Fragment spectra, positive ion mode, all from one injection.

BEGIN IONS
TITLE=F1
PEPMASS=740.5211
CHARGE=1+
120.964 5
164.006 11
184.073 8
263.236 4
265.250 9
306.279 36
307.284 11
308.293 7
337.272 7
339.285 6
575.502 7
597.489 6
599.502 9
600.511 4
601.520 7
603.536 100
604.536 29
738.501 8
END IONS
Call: The ion is C39H76NNaO8P+. Likely class: Glycerophospholipids. This ion alone may not settle the call. Elutes at 9.5 min.
Peak formulas, by exact mass: m/z 599.502 C37H68NaO4+ loss of C2H8NO4P; m/z 339.285 C19H40NaO3+; m/z 265.250 C16H34NaO+

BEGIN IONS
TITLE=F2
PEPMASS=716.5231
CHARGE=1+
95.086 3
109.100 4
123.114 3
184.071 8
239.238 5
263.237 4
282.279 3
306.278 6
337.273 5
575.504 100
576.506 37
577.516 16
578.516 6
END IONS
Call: The ion is C39H75NO8P+. Likely class: Glycerophospholipids. Elutes at 9.5 min.
Peak formulas, by exact mass: m/z 578.516 C36H68NO4+ loss of C3H7O4P; m/z 577.516 C37H69O4+ loss of C2H6NO4P; m/z 575.504 C37H67O4+ loss of C2H8NO4P; m/z 337.273 C21H37O3+; m/z 306.278 C20H36NO+; m/z 263.237 C18H31O+; m/z 239.238 C16H31O+; m/z 109.100 C8H13+

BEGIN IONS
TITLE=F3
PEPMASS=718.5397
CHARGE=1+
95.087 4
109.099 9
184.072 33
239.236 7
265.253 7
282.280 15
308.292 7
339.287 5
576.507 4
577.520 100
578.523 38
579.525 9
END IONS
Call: The ion is C39H77NO8P+. Likely class: Glycerophospholipids. Elutes at 8.8 min.
Peak formulas, by exact mass: m/z 577.520 C37H69O4+ loss of C2H8NO4P; m/z 282.280 C18H36NO+; m/z 265.253 C18H33O+; m/z 239.236 C16H31O+

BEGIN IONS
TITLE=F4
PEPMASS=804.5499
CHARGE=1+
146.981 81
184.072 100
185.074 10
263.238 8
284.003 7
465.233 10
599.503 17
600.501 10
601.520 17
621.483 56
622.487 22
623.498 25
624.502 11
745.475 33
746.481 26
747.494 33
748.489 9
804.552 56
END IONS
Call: The ion is C44H80NNaO8P+. Likely class: Glycerophospholipids. Elutes at 9.7 min.
Peak formulas, by exact mass: m/z 804.552 C44H80NNaO8P+ precursor; m/z 748.489 C40H72NNaO8P+ loss of C4H8; m/z 747.494 C41H73NaO8P+ loss of C3H7N; m/z 745.475 C41H71NaO8P+ loss of C3H9N; m/z 600.501 C38H66NO4+; m/z 263.238 C18H31O+; m/z 184.072 C10H11NNaO+; m/z 146.981 C2H5NaO4P+

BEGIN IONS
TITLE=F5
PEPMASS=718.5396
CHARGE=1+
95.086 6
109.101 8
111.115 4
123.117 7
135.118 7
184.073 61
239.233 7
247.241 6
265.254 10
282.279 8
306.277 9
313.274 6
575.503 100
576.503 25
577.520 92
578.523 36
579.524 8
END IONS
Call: The ion is C39H77NO8P+. Likely class: Glycerophospholipids. Elutes at 9.4 min.
Peak formulas, by exact mass: m/z 577.520 C37H69O4+ loss of C2H8NO4P; m/z 575.503 C37H67O4+ loss of C2H10NO4P; m/z 313.274 C19H37O3+; m/z 282.279 C18H36NO+; m/z 265.254 C18H33O+; m/z 247.241 C18H31+; m/z 184.073 C5H15NO4P+; m/z 123.117 C9H15+; m/z 109.101 C8H13+; m/z 95.086 C7H11+

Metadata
Instrument: maXis
Method: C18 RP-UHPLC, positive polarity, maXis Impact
Run type: blank
Study: GFOP - Food - Plate18 fermentedLQ
